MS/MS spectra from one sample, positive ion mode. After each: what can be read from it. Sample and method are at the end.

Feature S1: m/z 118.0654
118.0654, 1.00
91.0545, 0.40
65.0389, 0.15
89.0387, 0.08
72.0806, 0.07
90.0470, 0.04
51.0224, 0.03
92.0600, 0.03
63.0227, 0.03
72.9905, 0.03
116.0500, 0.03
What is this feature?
The ion is C8H8N+. Possibly formed in the source. RT 6.1 min.

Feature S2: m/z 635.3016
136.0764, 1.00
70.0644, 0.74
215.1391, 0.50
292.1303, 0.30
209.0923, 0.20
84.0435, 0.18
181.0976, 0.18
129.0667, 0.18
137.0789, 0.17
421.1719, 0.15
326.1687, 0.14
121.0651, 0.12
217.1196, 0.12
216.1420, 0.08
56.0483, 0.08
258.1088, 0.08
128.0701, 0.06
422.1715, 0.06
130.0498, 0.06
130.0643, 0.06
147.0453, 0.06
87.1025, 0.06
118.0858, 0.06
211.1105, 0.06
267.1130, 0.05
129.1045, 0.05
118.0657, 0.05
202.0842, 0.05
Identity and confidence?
Likely formula C29H42N6O10 ([M+H]+, ion C29H43N6O10+). Class: Carboxylic acids and derivatives. RT 7.0 min.
Candidates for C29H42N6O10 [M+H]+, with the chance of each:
- CC(C)C(NC(=O)C1CCCN1C(=O)C(CCC(=O)O)NC(=O)C(CCC(N)=O)NC(=O)C(N)Cc1ccc(O)cc1)C(=O)O (in silico), p=23%
- other, p=77%

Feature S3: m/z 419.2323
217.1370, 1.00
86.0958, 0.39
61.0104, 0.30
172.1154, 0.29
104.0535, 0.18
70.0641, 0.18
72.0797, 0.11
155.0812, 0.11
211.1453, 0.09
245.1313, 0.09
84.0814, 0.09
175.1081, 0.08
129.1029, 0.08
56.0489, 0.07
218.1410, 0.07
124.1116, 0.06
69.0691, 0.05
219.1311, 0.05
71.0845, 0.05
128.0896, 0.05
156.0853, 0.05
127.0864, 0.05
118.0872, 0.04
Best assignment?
Fragments: 217.1370 C10H21N2OS+, 172.1154 C9H18NS+, 155.0812 C7H11N2O2+, 104.0535 C4H10NS+, 86.0958 C5H12N+, 61.0104 C2H5S+. Likely formula C18H34N4O5S ([M+H]+, ion C18H35N4O5S+). Class: Polypeptides. RT 8.0 min.
Candidates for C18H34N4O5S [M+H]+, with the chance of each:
- CSCCC(N)C(=O)NC(CC(C)C)C(=O)NCC(=O)NC(C(=O)O)C(C)C (in silico), p=7%
- CCC(C)C(NC(=O)C(N)CCSC)C(=O)NCC(=O)NC(C(=O)O)C(C)C (in silico), p=5%
- other, p=88%

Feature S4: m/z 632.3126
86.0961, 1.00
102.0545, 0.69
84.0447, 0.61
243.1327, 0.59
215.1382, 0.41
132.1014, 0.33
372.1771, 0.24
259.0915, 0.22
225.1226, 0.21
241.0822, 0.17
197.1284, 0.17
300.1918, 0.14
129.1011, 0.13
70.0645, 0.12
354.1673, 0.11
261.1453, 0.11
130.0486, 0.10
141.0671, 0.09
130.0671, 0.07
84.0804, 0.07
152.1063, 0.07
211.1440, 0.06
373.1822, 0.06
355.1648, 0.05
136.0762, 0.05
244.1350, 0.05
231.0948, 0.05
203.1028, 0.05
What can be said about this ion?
Likely formula C27H45N5O12 ([M+H]+, ion C27H46N5O12+). RT 8.0 min.

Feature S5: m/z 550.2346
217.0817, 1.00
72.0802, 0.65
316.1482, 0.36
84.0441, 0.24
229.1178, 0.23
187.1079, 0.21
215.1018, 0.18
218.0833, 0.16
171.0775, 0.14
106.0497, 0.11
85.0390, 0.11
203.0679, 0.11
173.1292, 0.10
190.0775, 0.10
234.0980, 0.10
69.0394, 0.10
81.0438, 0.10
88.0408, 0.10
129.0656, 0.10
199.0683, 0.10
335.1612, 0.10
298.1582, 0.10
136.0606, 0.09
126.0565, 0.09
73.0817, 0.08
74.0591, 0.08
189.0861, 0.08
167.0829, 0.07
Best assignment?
Likely formula C21H35N5O12 ([M+H]+, ion C21H36N5O12+). Class: Carboxylic acids and derivatives. RT 4.3 min.
Candidates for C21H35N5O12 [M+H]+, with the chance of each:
- CC(C)C(NC(=O)C(CC(=O)O)NC(=O)C(N)C(C)O)C(=O)NC(CCC(=O)O)C(=O)NC(CO)C(=O)O (in silico), p=13%
- other, p=87%

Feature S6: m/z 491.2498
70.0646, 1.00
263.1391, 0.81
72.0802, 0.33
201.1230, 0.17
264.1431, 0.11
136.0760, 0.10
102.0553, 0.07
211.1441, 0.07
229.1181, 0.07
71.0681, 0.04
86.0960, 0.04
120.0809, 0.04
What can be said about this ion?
Main product ions: 263.1391 C14H19N2O3+, 72.0802 C4H10N+, 70.0646 C4H8N+. The ion is C24H35N4O7+. Class: Carboxylic acids and derivatives. RT 8.0 min.

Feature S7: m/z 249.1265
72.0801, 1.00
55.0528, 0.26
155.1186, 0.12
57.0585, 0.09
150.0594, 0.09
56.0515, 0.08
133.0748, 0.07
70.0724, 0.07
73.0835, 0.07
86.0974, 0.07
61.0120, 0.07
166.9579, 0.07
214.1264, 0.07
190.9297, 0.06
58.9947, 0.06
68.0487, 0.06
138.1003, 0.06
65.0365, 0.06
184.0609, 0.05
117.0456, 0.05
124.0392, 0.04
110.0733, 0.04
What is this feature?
Assigned ions: 155.1186 C8H15N2O+, 150.0594 C5H12NO2S+, 72.0801 C4H10N+. Likely formula C10H20N2O3S ([M+H]+, ion C10H21N2O3S+). Class: Carboxylic acids and derivatives. RT 4.8 min.
Candidates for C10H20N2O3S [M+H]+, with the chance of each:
- CSCCC(NC(=O)C(N)C(C)C)C(=O)O, p=21%
- other, p=79%

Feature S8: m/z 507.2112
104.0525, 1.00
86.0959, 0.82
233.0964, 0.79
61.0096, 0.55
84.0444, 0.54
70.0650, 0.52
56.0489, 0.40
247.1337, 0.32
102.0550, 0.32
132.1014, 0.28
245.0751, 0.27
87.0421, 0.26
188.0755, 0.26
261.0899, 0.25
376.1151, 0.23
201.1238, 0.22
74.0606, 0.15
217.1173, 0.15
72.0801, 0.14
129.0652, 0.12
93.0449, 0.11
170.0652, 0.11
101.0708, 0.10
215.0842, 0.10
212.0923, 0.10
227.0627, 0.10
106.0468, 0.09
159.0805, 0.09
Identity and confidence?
Likely formula C20H34N4O9S ([M+H]+, ion C20H35N4O9S+). Class: Polypeptides. RT 7.3 min.
Candidates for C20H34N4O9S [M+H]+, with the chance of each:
- CCC(C)C(NC(=O)C(CC(=O)O)NC(=O)C(CCC(=O)O)NC(=O)C(N)CCSC)C(=O)O (in silico), p=5%
- CSCCC(N)C(=O)NC(CCC(=O)O)C(=O)NC(CC(=O)O)C(=O)NC(CC(C)C)C(=O)O (in silico), p=5%
- other, p=90%

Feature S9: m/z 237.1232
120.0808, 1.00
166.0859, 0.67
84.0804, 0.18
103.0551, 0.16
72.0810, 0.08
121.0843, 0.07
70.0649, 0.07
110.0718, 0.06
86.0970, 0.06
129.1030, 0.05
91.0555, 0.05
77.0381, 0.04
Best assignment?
Peaks explained: 166.0859 C9H12NO2+, 120.0808 C8H10N+, 84.0804 C5H10N+. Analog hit: Glycyl-L-phenylalanine | NCC(=O)NC(Cc1ccccc1)C(=O)O | [M+H]+ | delta +14.0157 | +CH2. (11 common, 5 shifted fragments) Formula C12H16N2O3, [M+H]+. The link is tentative. RT 6.0 min.

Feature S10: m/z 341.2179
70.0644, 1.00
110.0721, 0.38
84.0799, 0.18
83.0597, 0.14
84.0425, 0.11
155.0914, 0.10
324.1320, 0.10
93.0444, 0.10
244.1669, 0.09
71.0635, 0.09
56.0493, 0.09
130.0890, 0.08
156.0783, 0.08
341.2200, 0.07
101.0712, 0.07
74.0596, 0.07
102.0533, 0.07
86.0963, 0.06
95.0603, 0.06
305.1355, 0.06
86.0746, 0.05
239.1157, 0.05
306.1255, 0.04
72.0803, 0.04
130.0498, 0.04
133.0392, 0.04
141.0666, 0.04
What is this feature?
Likely formula C16H28N4O4 ([M+H]+, ion C16H29N4O4+). RT 6.3 min.

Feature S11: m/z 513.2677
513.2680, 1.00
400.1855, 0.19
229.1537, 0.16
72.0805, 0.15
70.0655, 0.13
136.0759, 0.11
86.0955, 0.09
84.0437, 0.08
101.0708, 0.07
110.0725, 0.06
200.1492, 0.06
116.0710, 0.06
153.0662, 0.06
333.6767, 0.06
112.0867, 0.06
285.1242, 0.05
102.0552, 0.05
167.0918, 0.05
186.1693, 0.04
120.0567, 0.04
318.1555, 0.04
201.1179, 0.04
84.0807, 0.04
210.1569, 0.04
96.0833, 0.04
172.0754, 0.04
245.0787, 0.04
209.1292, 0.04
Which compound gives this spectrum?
Likely formula C25H38N4O6 ([M+Na]+, ion C25H38N4NaO6+). Class: Carboxylic acids and derivatives. This ion alone may not settle the call. RT 8.3 min.

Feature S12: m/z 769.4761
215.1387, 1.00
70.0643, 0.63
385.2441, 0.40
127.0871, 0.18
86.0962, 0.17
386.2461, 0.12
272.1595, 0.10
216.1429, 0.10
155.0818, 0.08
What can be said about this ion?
The ion is C36H65N8O10+. Class: Polypeptides. RT 7.4 min.
Candidates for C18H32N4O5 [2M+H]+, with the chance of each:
- CC(C)CC(N)C(=O)NCC(=O)N1CCCC1C(=O)NC(C(=O)O)C(C)C (in silico), p=8%
- CCC(C)C(N)C(=O)NCC(=O)N1CCCC1C(=O)NC(C(=O)O)C(C)C (in silico), p=4%
- other, p=88%

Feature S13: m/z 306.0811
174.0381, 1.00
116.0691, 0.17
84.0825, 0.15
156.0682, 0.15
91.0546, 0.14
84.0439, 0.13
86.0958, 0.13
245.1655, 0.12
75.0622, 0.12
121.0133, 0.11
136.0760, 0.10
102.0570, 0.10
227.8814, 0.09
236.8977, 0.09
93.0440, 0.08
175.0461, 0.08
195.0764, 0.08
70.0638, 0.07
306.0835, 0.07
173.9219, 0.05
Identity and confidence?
Likely formula C10H13N5O5 ([M+Na]+, ion C10H13N5NaO5+). Class: Purine nucleosides. This ion alone may not settle the call. RT 3.2 min.

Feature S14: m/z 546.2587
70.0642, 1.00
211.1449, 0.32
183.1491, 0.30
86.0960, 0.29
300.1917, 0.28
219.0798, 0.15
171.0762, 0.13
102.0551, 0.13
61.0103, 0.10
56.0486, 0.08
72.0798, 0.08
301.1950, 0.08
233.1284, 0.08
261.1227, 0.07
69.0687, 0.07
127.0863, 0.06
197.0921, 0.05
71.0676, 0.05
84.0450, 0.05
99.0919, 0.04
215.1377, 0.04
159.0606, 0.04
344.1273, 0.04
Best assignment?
Peaks explained: 211.1449 C11H19N2O2+, 183.1491 C10H19N2O+, 86.0960 C5H12N+, 70.0642 C4H8N+. Likely formula C23H39N5O8S ([M+H]+, ion C23H40N5O8S+). Class: Polypeptides. RT 7.8 min.

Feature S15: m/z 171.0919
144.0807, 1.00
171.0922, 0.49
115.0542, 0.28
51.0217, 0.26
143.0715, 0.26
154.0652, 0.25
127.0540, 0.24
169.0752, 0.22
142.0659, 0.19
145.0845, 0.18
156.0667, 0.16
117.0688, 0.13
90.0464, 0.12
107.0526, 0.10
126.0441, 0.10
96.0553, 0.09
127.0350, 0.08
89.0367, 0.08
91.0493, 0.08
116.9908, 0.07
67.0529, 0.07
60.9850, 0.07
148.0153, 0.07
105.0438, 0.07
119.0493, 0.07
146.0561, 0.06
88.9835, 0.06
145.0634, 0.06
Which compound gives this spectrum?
Main product ions: 154.0652 C11H8N+, 144.0807 C10H10N+, 142.0659 C10H8N+, 127.0540 C10H7+, 115.0542 C9H7+. Likely formula C11H10N2 ([M+H]+, ion C11H11N2+). RT 6.9 min.

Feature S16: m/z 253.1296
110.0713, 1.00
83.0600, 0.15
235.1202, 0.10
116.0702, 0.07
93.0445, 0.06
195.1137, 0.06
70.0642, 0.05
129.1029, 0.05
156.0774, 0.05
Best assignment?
Fragments: 235.1202 C11H15N4O2+, 110.0713 C5H8N3+, 83.0600 C4H7N2+. The ion is C11H17N4O3+. Class: Carboxylic acids and derivatives. RT 5.3 min.

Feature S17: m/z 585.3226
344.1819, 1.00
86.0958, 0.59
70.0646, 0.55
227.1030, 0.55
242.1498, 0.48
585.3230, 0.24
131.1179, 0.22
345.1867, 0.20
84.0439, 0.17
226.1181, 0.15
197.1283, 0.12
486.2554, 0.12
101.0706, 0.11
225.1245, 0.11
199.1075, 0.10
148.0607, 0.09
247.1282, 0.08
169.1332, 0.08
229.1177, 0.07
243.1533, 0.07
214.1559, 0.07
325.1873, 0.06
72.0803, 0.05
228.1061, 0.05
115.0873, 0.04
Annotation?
Likely formula C26H44N6O9 ([M+H]+, ion C26H45N6O9+). Class: Carboxylic acids and derivatives. RT 7.4 min.
Candidates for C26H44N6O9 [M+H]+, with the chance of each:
- CC(C)CC(N)C(=O)NC(CCC(N)=O)C(=O)N1CCCC1C(=O)NC(CCC(=O)O)C(=O)NC(C(=O)O)C(C)C (in silico), p=10%
- other, p=90%

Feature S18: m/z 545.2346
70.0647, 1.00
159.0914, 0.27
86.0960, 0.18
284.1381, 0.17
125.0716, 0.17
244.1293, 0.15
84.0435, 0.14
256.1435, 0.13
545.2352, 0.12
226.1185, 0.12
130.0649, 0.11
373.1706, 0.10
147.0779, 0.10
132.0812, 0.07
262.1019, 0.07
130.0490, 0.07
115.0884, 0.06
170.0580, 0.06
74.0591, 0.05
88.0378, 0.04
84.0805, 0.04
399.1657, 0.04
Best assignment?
Likely formula C25H32N6O8 ([M+H]+, ion C25H33N6O8+). RT 6.6 min.
Candidates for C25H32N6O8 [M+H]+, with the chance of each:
- NC(=O)CCC(NC(=O)C(CC(=O)O)NC(=O)C(Cc1c[nH]c2ccccc12)NC(=O)C1CCCN1)C(=O)O (in silico), p=18%
- other, p=82%

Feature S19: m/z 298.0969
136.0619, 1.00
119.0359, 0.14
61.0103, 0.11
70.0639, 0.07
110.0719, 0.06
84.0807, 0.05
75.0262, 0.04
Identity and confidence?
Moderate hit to 5'-methylthioadenosine, CSCC1OC(n2cnc3c(N)ncnc32)C(O)C1O; C11H15N5O3S as [M+H]+. The formula is firmer than the structure. Class: 5-deoxyribonucleosides. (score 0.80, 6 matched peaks). RT 6.4 min.

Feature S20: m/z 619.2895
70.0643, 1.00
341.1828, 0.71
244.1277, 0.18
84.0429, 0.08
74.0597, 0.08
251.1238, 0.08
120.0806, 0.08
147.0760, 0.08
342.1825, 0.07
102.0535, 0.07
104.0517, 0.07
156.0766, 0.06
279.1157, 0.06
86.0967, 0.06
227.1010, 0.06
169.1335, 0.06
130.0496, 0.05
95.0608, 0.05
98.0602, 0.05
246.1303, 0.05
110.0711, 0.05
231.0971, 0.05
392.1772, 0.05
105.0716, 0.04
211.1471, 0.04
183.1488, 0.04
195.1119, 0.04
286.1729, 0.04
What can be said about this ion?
Assigned ions: 341.1828 C15H25N4O5+, 251.1238 C9H19N2O6+, 74.0597 C3H8NO+, 70.0643 C4H8N+. Likely formula C29H42N6O7S ([M+H]+, ion C29H43N6O7S+). Class: Polypeptides. RT 7.8 min.
Candidates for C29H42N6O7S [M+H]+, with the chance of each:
- CSCCC(N)C(=O)NC(Cc1ccccc1)C(=O)N1CCCC1C(=O)N1CCCC1C(=O)NC(CCC(N)=O)C(=O)O (in silico), p=23%
- other, p=77%

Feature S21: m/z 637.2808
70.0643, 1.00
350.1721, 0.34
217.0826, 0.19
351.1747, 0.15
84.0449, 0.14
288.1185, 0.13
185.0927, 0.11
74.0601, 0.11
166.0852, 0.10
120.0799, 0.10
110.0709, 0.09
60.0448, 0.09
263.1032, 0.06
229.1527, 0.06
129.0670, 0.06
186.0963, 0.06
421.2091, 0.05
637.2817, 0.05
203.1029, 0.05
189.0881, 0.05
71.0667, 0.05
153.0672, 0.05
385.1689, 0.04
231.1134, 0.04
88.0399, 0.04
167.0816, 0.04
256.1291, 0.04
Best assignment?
Likely formula C28H40N6O11 ([M+H]+, ion C28H41N6O11+). Class: Polypeptides. RT 7.7 min.
Candidates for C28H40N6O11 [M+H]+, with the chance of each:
- CC(NC(=O)C(CC(=O)O)NC(=O)C(N)C(C)O)C(=O)N1CCCC1C(=O)NC(CO)C(=O)NC(Cc1ccccc1)C(=O)O (in silico), p=15%
- other, p=85%

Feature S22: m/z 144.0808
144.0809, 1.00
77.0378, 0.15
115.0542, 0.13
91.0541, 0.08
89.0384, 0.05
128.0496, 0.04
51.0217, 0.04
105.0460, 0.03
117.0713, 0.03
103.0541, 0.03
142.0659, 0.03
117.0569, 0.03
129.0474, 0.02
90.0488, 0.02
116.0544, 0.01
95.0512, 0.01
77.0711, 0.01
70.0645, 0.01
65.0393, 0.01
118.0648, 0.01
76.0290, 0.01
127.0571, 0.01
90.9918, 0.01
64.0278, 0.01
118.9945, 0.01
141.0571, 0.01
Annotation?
The ion is C10H10N+. RT 6.8 min.

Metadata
Species: Pseudomonas aeruginosa
Acquired on: timsTOF Pro
Sample: extract: methanol; strain: isolate F1959; material: bacterial cell pellet; method: reversed-phase C18 LC-MS, ESI positive, timsTOF Pro; medium: LB medium; time: grown to OD600 about 2
Project: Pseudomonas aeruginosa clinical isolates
Tags: Pseudomonas aeruginosa
Repository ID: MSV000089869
